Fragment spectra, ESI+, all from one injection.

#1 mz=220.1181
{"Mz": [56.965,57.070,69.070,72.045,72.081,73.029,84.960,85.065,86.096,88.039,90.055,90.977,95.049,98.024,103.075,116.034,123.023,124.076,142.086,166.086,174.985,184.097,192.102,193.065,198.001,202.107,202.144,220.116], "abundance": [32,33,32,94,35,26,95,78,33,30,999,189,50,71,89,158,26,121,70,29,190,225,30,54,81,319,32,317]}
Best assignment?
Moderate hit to pantothenic acid, CC(C)(CO)C(O)C(=O)NCCC(=O)O; C9H17NO5 as [M+H]+. The formula is firmer than the structure. (Organooxygen compounds). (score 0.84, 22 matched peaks). tR 30 s.

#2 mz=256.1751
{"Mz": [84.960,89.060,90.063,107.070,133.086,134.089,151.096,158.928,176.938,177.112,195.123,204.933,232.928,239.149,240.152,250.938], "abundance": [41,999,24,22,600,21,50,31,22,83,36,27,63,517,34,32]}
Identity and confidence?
Tentative: pentaethylene glycol (C10H22O6, [M+NH4]+), OCCOCCOCCOCCOCCO, or a close isomer. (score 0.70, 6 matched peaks). tR 33 s.

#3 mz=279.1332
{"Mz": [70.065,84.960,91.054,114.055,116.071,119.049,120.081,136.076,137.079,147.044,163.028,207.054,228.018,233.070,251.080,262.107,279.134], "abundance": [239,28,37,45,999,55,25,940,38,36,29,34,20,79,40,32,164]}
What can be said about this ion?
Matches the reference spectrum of tyrosyl-proline. Formula C14H18N2O4, ion [M+H]+, structure C1CCN(C(=O)C(N)Cc2ccc(O)cc2)C1C(=O)O. Belongs to Carboxylic acids and derivatives. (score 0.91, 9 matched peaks). tR 34 s.

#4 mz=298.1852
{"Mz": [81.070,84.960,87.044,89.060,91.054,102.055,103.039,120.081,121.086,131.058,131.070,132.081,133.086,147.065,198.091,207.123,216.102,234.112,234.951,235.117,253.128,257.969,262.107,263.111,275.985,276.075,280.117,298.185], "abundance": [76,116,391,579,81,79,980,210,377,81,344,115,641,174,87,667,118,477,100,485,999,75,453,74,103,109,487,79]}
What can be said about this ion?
Ion formula C12H28NO7+; adduct and structure open. Class: Carboxylic acids and derivatives. Confidence 1.00. tR 34 s.

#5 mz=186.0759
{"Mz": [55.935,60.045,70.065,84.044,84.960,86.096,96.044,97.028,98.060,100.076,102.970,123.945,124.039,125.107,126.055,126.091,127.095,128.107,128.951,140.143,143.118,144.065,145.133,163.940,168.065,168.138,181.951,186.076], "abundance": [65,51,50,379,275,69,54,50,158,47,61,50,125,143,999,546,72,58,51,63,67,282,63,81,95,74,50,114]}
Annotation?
Ion formula C8H12NO4+; adduct and structure open. Confidence 1.00. tR 36 s.
Ranked candidates for C8H13NO5 [M+H-H2O]+: CC(=O)NC1C2OCC(O2)C(O)C1O, p=0.16; something else, p=0.84

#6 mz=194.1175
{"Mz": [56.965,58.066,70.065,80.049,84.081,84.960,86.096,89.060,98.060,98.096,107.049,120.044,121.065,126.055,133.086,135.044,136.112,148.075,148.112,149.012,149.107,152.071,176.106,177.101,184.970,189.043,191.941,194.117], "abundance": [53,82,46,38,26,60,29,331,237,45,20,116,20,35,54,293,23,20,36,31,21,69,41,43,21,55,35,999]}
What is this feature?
Ion formula C11H16NO2+; adduct and structure open. Confidence 0.99. tR 38 s.
Ranked candidates for C11H16NO2 [M]+: C[N+](C)(C)CC(=O)c1ccc(O)cc1 (in silico), p=0.06; (4-carboxyphenyl)methyl-trimethylazanium, C[N+](C)(C)Cc1ccc(C(=O)O)cc1, p=0.04; something else, p=0.90

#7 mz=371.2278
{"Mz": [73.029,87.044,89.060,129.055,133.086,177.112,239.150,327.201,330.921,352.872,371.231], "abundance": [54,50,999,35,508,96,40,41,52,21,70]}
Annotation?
Best structure, with high confidence: Octaethylene glycol, OCCOCCOCCOCCOCCOCCOCCOCCO (C16H34O9, [M+H]+). Class: Organooxygen compounds. Confidence 0.90. tR 40 s.
Ranked candidates for C16H34O9 [M+H]+: Octaethylene glycol, OCCOCCOCCOCCOCCOCCOCCOCCO, p=0.90; something else, p=0.10

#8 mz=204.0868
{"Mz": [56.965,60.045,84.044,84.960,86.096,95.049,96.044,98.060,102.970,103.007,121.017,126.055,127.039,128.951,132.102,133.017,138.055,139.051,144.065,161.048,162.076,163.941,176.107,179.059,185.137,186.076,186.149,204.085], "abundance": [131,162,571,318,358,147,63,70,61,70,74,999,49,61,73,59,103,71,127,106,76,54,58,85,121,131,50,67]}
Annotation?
Ion formula C8H14NO5+; adduct and structure open. Confidence 0.99. tR 46 s.

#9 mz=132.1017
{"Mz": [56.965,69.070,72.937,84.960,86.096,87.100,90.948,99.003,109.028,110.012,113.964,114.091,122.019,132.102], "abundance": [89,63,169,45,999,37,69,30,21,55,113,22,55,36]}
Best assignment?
C6H14NO2+; most likely C6H13NO2 as [M+H]+. No structure assigned. Class: Carboxylic acids and derivatives. Confidence 0.98. tR 47 s.
Ranked candidates for C6H13NO2 [M+H]+: Leucine, CC(C)CC(N)C(=O)O, p=0.25; Isoleucine, CCC(C)C(N)C(=O)O, p=0.12; Norleucine, CCCCC(N)C(=O)O, p=0.05; something else, p=0.58

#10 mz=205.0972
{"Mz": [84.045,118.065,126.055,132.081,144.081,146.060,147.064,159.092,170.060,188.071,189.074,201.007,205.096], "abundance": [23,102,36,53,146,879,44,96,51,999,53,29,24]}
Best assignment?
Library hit: Tryptophan; C11H12N2O2; [M+H]+; NC(Cc1c[nH]c2ccccc12)C(=O)O. Ambiguous: O=C(O)CNCc1c[nH]c2ccccc12 fits too. Class: Organoheterocyclic compounds / Indoles and derivatives. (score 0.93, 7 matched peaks). tR 51 s.

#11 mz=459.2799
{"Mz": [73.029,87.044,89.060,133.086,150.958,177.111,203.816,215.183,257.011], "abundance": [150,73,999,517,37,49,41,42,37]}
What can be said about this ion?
Best structure, with high confidence: decaethylene glycol, OCCOCCOCCOCCOCCOCCOCCOCCOCCOCCO (C20H42O11, [M+H]+). Class: Organooxygen compounds. Confidence 0.91. tR 53 s.
Ranked candidates for C20H42O11 [M+H]+: decaethylene glycol, OCCOCCOCCOCCOCCOCCOCCOCCOCCOCCO, p=0.91; something else, p=0.09

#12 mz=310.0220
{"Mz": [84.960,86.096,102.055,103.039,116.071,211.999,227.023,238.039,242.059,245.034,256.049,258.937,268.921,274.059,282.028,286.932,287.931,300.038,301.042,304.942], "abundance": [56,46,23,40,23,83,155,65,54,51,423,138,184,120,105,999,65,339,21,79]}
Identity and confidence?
No annotation. tR 55 s.

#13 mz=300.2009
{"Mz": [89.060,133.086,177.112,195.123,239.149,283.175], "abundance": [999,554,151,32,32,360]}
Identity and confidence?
Best structure, with high confidence: Hexaethylene glycol, OCCOCCOCCOCCOCCOCCO (C12H26O7, [M+NH4]+). Class: Organooxygen compounds. Confidence 0.95. tR 64 s.
Ranked candidates for C12H26O7 [M+NH4]+: Hexaethylene glycol, OCCOCCOCCOCCOCCOCCO, p=0.95; something else, p=0.05

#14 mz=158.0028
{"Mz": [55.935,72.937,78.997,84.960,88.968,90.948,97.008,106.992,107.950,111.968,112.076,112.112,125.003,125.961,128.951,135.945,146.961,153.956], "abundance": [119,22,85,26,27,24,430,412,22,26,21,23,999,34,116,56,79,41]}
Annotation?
Unknown. tR 66 s.

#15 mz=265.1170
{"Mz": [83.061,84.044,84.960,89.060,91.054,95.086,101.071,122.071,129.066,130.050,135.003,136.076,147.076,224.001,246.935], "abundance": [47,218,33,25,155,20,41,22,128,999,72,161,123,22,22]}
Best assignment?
[M+H]+, C13H16N2O4, C(=O)(Cc1ccccc1)NC(CCC(N)=O)C(=O)O, Phenylacetylglutamine [level 2]. (Organic acids and derivatives > Carboxylic acids and derivatives). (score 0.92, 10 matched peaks). tR 82 s.

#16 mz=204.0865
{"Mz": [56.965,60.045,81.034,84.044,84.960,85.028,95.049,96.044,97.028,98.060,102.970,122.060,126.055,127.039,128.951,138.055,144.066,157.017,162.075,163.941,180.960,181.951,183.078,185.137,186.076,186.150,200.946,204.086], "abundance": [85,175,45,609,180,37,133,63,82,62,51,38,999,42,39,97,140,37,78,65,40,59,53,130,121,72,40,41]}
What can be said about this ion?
Ion formula C8H14NO5+; adduct and structure open. Confidence 1.00. tR 88 s.

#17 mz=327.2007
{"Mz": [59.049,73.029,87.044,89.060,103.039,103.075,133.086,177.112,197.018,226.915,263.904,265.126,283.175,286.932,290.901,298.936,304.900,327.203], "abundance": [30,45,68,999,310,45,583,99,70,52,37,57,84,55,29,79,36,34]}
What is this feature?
Best structure, with high confidence: heptaethylene glycol, OCCOCCOCCOCCOCCOCCOCCO (C14H30O8, [M+H]+). Class: Organooxygen compounds. Confidence 0.95. tR 98 s.
Ranked candidates for C14H30O8 [M+H]+: heptaethylene glycol, OCCOCCOCCOCCOCCOCCOCCO, p=0.95; something else, p=0.05

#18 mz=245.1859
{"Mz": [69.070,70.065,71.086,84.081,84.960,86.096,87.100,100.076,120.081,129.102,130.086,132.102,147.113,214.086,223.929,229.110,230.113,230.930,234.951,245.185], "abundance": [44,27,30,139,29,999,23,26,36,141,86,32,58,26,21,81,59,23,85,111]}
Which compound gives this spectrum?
Tentative: Leucylleucine (C12H24N2O3, [M+H]+), CC(C)CC(N)C(O)=NC(CC(C)C)C(=O)O, or a close isomer. The spectrum does not separate it from H-Leu-Ile-OH (CCC(C)C(NC(=O)C(N)CC(C)C)C(=O)O). Belongs to Carboxylic acids and derivatives. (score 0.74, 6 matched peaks). tR 103 s.

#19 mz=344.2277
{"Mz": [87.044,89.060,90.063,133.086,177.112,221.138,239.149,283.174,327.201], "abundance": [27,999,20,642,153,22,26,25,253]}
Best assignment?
Best structure, with high confidence: heptaethylene glycol, OCCOCCOCCOCCOCCOCCOCCO (C14H30O8, [M+NH4]+). Class: Organooxygen compounds. Confidence 0.96. tR 118 s.
Ranked candidates for C14H30O8 [M+NH4]+: heptaethylene glycol, OCCOCCOCCOCCOCCOCCOCCO, p=0.96; something else, p=0.04

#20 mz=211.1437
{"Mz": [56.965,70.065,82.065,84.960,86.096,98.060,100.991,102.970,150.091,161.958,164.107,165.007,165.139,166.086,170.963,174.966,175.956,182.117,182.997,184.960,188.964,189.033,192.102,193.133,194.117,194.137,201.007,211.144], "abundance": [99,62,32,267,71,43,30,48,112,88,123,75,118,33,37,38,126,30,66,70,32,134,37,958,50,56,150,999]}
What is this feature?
Ion formula C11H19N2O2+; adduct and structure open. Confidence 0.94. tR 126 s.

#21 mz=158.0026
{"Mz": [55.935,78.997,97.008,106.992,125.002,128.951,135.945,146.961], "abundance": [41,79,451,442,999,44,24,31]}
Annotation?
Unknown. tR 128 s.

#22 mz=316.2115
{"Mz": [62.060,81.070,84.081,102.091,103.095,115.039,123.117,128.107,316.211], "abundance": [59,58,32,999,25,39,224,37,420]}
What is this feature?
C16H30NO5+; most likely C16H29NO5 as [M+H]+. No structure assigned. Class: Fatty Acyls. Confidence 0.91. tR 129 s.
Ranked candidates for C16H29NO5 [M+H]+: COC(=O)CCC(=O)OCCN1C(C)(C)CC(O)CC1(C)C, p=0.11; CC1(C)CC(OC(=O)CCCC(=O)O)CC(C)(C)N1CCO (in silico), p=0.03; COC(=O)CCC(=O)OC1CC(C)(C)N(CCO)C(C)(C)C1 (in silico), p=0.03; something else, p=0.83

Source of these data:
Organism or sample type: Homo sapiens
Mass spectrometer: Q Exactive
Study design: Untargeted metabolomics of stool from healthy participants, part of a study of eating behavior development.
Method: C18 RP-UHPLC, Q Exactive, positive mode
Clinical group: healthy
Material: stool
Extract: ethanol-water (9:1)
Title: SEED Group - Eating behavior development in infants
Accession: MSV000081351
